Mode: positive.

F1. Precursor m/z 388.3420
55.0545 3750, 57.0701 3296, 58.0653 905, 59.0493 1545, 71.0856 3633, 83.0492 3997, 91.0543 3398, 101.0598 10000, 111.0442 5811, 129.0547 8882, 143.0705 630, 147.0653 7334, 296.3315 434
Composition C22H46NO4+; not identified further. (p = 1.00). tR 11.1 min. CE 60.
Annotated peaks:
296.3315 = C20H42N+
147.0653 = C6H11O4+
143.0705 = C7H11O3+
129.0547 = C6H9O3+
111.0442 = C6H7O2+
101.0598 = C5H9O2+
91.0543 = C7H7+
83.0492 = C5H7O+
71.0856 = C5H11+
59.0493 = C3H7O+
57.0701 = C4H9+
55.0545 = C4H7+

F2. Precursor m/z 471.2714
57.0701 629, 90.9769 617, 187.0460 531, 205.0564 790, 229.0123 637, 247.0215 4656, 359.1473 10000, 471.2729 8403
C26H40NaO6+; most likely C26H40O6 as [M+Na]+. No structure assigned. (p = 0.99). tR 11.1 min. CE 60.
Annotated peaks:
471.2729 = precursor
359.1473 = C18H24NaO6+
247.0215 = C10H8NaO6+
57.0701 = C4H9+

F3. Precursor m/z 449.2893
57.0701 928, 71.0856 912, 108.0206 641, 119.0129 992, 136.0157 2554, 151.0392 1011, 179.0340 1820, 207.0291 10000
C26H41O6+; most likely C26H40O6 as [M+H]+. No structure assigned. (p = 0.97). tR 11.1 min. CE 60.
Chance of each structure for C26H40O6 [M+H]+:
CCCCCCCCOC(=O)c1ccc(C(=O)OC)cc1C(=O)OCCCCCCCC (in silico) 6%
CCCCC(CC)COC(=O)c1ccc(C(=O)OC)cc1C(=O)OCC(CC)CCCC (in silico) 5%
something else 89%
Annotated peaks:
207.0291 = C10H7O5+
179.0340 = C9H7O4+
151.0392 = C8H7O3+
136.0157 = C7H4O3+•
71.0856 = C5H11+
57.0701 = C4H9+

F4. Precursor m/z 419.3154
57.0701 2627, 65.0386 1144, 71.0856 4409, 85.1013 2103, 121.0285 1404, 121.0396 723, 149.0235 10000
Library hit: Diisononyl phthalate; C26H42O4; [M+H]+; C(CCCC(C)C)CCOC(=O)c1ccccc1C(=O)OCCCCCCC(C)C. Isomers are not excluded. tR 11.2 min. CE 60.
Annotated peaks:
149.0235 = C8H5O3+
121.0285 = C7H5O2+
85.1013 = C6H13+
71.0856 = C5H11+
57.0701 = C4H9+

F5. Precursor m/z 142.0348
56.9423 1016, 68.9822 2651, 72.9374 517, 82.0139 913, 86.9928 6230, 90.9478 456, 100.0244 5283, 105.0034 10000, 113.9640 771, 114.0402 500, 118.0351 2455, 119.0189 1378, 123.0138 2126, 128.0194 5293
Not annotated. tR 11.4 min. CE 60.

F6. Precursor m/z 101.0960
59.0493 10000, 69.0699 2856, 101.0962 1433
Composition C6H13O+; not identified further. Class: Organooxygen compounds. (p = 0.99). tR 11.5 min. CE 60.
Annotated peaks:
101.0962 = precursor
69.0699 = C5H9+
59.0493 = C3H7O+

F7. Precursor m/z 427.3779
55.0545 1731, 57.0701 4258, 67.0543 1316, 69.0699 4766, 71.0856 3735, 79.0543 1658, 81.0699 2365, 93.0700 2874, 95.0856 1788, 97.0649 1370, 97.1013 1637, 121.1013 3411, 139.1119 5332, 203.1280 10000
C26H51O4+; most likely C26H50O4 as [M+H]+. No structure assigned. (p = 0.97). tR 11.5 min. CE 60.
Chance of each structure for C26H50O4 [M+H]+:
bis (2ethylhexyl) sebacate, CCCCC(CC)COC(=O)CCCCCCCCC(=O)OCC(CC)CCCC 11%
Dioctyl sebacate, CCCCCCCCOC(=O)CCCCCCCCC(=O)OCCCCCCCC 8%
something else 81%
Annotated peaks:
203.1280 = C10H19O4+
139.1119 = C9H15O+
121.1013 = C9H13+
97.1013 = C7H13+
97.0649 = C6H9O+
95.0856 = C7H11+
93.0700 = C7H9+
81.0699 = C6H9+
79.0543 = C6H7+
71.0856 = C5H11+
69.0699 = C5H9+
67.0543 = C5H7+
57.0701 = C4H9+
55.0545 = C4H7+

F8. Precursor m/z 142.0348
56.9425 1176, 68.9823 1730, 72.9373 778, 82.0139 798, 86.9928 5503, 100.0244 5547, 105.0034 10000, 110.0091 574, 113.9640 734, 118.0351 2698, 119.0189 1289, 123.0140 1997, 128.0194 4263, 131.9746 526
Not annotated. tR 11.6 min. CE 60.

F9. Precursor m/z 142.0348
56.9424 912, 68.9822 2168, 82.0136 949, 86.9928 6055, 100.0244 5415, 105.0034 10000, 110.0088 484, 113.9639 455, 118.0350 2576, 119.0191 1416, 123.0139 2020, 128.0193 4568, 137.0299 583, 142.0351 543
Unknown. tR 11.9 min. CE 60.

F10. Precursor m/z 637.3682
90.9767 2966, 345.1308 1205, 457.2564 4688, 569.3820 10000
Unknown. tR 12.0 min. CE 60.

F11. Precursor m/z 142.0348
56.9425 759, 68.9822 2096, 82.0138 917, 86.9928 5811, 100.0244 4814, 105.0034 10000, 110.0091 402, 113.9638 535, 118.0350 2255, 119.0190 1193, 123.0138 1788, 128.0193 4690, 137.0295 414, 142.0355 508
Unassigned. tR 12.2 min. CE 60.

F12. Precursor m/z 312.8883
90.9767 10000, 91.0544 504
No annotation. tR 12.3 min. CE 60.

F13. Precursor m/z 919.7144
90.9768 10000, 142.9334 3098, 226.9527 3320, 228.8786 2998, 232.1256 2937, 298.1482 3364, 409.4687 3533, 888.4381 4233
Not annotated. tR 12.4 min. CE 60.

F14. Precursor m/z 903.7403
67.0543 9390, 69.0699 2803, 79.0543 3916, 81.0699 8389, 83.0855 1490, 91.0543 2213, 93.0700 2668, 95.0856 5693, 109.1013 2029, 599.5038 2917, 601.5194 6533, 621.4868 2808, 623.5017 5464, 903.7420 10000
C57H100NaO6+; most likely C57H100O6 as [M+Na]+. No structure assigned. (p = 0.90). tR 12.4 min. CE 60.
Annotated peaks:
903.7420 = precursor
623.5017 = C39H68NaO4+
601.5194 = C39H69O4+
599.5038 = C39H67O4+
109.1013 = C8H13+
95.0856 = C7H11+
93.0700 = C7H9+
91.0543 = C7H7+
83.0855 = C6H11+
81.0699 = C6H9+
79.0543 = C6H7+
69.0699 = C5H9+
67.0543 = C5H7+

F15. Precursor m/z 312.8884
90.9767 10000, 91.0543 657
No annotation. tR 12.6 min. CE 60.

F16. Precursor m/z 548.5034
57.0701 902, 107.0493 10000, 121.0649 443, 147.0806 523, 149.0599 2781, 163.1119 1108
Composition C35H66NO3+; not identified further. Class: Fatty Acyls. (p = 0.99). tR 12.7 min. CE 60.
Annotated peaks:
163.1119 = C11H15O+
149.0599 = C9H9O2+
147.0806 = C10H11O+
121.0649 = C8H9O+
107.0493 = C7H7O+
57.0701 = C4H9+

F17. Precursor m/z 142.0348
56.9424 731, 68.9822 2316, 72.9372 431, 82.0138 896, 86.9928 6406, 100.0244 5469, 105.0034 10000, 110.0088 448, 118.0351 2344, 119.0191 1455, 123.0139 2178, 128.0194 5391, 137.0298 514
Unknown. tR 12.7 min. CE 60.

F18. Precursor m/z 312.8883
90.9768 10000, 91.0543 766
No confident match or formula. tR 12.8 min. CE 60.

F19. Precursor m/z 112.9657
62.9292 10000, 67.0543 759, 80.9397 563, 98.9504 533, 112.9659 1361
No confident match or formula. tR 13.5 min. CE 60.

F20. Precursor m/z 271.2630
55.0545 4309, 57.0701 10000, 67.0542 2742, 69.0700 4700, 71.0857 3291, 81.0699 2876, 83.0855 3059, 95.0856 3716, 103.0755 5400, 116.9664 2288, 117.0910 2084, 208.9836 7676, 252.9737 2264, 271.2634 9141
C17H35O2+; most likely C17H34O2 as [M+H]+. No structure assigned. (p = 0.98). tR 14.3 min. CE 60.
Annotated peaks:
271.2634 = precursor
117.0910 = C6H13O2+
103.0755 = C5H11O2+
95.0856 = C7H11+
83.0855 = C6H11+
81.0699 = C6H9+
71.0857 = C5H11+
69.0700 = C5H9+
67.0542 = C5H7+
57.0701 = C4H9+
55.0545 = C4H7+

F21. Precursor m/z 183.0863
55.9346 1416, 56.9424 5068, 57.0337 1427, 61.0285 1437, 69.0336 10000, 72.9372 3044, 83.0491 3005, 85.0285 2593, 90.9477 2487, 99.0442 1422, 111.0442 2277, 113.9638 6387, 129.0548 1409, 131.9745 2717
C6H15O6+; most likely C6H14O6 as [M+H]+. No structure assigned. (p = 0.95). tR 14.8 min. CE 60.
Chance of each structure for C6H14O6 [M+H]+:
Mannitol, OCC(O)C(O)C(O)C(O)CO 44%
something else 56%
Annotated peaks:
129.0548 = C6H9O3+
111.0442 = C6H7O2+
99.0442 = C5H7O2+
85.0285 = C4H5O2+
83.0491 = C5H7O+
69.0336 = C4H5O+
61.0285 = C2H5O2+
57.0337 = C3H5O+

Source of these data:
Organism or sample type: Cormus domestica
Instrument: Thermo Q Exactive Orbitrap
Method: positive mode, data-dependent top5 MS2
Material: fruit
Time: T3 (ripening stage 3)
Extract: ethanol:water 4:1
Sample: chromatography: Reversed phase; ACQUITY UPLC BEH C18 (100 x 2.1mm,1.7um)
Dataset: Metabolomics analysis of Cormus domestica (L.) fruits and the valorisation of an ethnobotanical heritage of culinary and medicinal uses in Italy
